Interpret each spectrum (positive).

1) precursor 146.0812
57.0337  83 C3H5O+ loss of C3H7NO2
69.0296  42
82.0650  72 C5H8N+ loss of CH2O2 + H2O
86.0599  63 C4H8NO+ loss of C2H4O2
100.0756  156 C5H10NO+ loss of CH2O2
116.0708  98 C5H10NO2+ loss of CH2O
118.9674  68
146.0812  999 precursor
ID: Likely formula C6H11NO3 ([M+H]+, ion C6H12NO3+). Observed at 9.8 min.

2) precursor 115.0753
55.0180  95 C3H3O+ loss of C3H8O
57.0337  70 C3H5O+ loss of C3H6O
59.0494  66 C3H7O+ loss of C3H4O
69.0700  999 C5H9+ loss of CH2O2
70.0652  238
70.0732  119
72.0440  63
73.0648  262 C4H9O+ loss of C2H2O
80.0575  77
87.0441  130 C4H7O2+ loss of C2H4
97.0648  257 C6H9O+ loss of H2O
97.0841  87
115.0755  225 precursor
ID: Formula C6H10O2 ([M+H]+), rings plus double bonds: 2. No structure assigned. Observed at 9.9 min.

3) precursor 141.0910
67.0655  142
71.0493  190 C4H7O+ loss of C4H6O
81.0698  324 C6H9+ loss of C2H4O2
85.0760  337
95.0491  158 C6H7O+ loss of C2H6O
95.0855  999 C7H11+ loss of CH2O2
95.0883  151
95.9273  141
96.9626  285
97.0649  169 C6H9O+ loss of C2H4O
98.0713  252
106.9637  141
109.0649  148 C7H9O+ loss of CH4O
112.0870  683
113.0960  169 C7H13O+ loss of CO
123.0803  415 C8H11O+ loss of H2O
127.0154  146
141.0912  684 precursor
ID: Ion formula C8H13O2+; adduct and structure open. Observed at 9.8 min.
Structure candidates for C8H12O2 [M+H]+, most likely first: 2,2,4,4-Tetramethylcyclobutanedione, CC1(C)C(=O)C(C)(C)C1=O, p=0.29; 3,3-dimethyl-4-propan-2-ylideneoxetan-2-one, CC(C)=C1OC(=O)C1(C)C, p=0.06; not listed, p=0.65

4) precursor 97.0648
50.9336  10
55.0181  32 C3H3O+ loss of C3H6
55.0544  17 C4H7+ loss of C2H2O
56.9925  9
67.0543  26 C5H7+ loss of CH2O
69.0448  24
69.0700  95 C5H9+ loss of CO
70.0288  12
79.0543  147 C6H7+ loss of H2O
81.9778  10
95.0491  22
97.0648  999 precursor
ID: Ion formula C6H9O+; adduct and structure open. Likely class: Organooxygen compounds. Observed at 9.7 min.

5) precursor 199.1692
55.0545  125 C4H7+ loss of C8H16O2
57.0701  51 C4H9+ loss of C8H14O2
67.0542  49 C5H7+ loss of C7H16O2
69.0700  999 C5H9+ loss of C7H14O2
71.0492  88 C4H7O+ loss of C8H16O
72.0445  30
74.0964  328
79.0540  36
81.0700  97 C6H9+ loss of C6H14O2
83.0856  123 C6H11+ loss of C6H12O2
85.0648  67 C5H9O+ loss of C7H14O
93.0699  85 C7H9+ loss of C5H14O2
95.0855  67 C7H11+ loss of C5H12O2
97.0648  56 C6H9O+ loss of C6H14O
99.0804  36
100.0756  90
104.9480  79
106.9638  118
107.0855  85 C8H11+ loss of C4H12O2
109.1014  30
111.0441  28
111.0803  38
111.1168  774 C8H15+ loss of C4H8O2
121.1013  109 C9H13+ loss of C3H10O2
123.1169  30
135.0803  27
135.1171  42 C10H15+ loss of C2H8O2
138.9535  27
139.0751  41
139.1117  61 C9H15O+ loss of C3H8O
152.9693  95
163.1483  82 C12H19+ loss of 2 H2O
181.1226  47
184.9694  35
188.9247  83
199.1690  70 precursor
ID: Ion formula C12H23O2+; adduct and structure open. May be an in-source fragment. Observed at 9.9 min.

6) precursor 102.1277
56.0496  42
57.0701  106 C4H9+ loss of C2H7N
58.0653  999 C3H8N+ loss of C3H8
60.0810  358 C3H10N+ loss of C3H6
62.0602  60
74.0964  87 C4H12N+ loss of C2H4
76.0756  92
86.0601  272
86.0965  442 C5H12N+ loss of CH4
87.0442  48
ID: Ion formula C6H16N+; adduct and structure open. Observed at 9.8 min.

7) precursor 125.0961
55.0544  35 C4H7+ loss of C4H6O
69.0335  80 C4H5O+ loss of C4H8
79.0543  122 C6H7+ loss of C2H6O
81.0698  76 C6H9+ loss of C2H4O
83.0491  93 C5H7O+ loss of C3H6
84.0444  74
97.0614  21
97.0648  119 C6H9O+ loss of C2H4
105.0699  25
107.0491  34
107.0855  221 C8H11+ loss of H2O
111.0232  166
119.0605  23
125.0961  999 precursor
ID: Ion formula C8H13O+; adduct and structure open. Observed at 9.8 min.

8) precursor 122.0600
63.0115  32
71.9301  34
79.0543  588 C6H7+ loss of HNCO
94.0651  59 C6H8N+ loss of CO
95.0493  43 C6H7O+ loss of HCN
105.0335  702 C7H5O+ loss of NH3
107.0729  103
122.0601  999 precursor
ID: Ion formula C7H8NO+; adduct and structure open. Likely class: Benzene and substituted derivatives. Observed at 9.9 min.

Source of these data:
Instrument: Q Exactive HF
Method: reverse phase, positive mode, data dependent acquisition, Q Exactive HF
Run type: pooled QC
Data set: Komagataella phaffii metabolites RP MeOH
Keywords: yeast, RP, metabolites
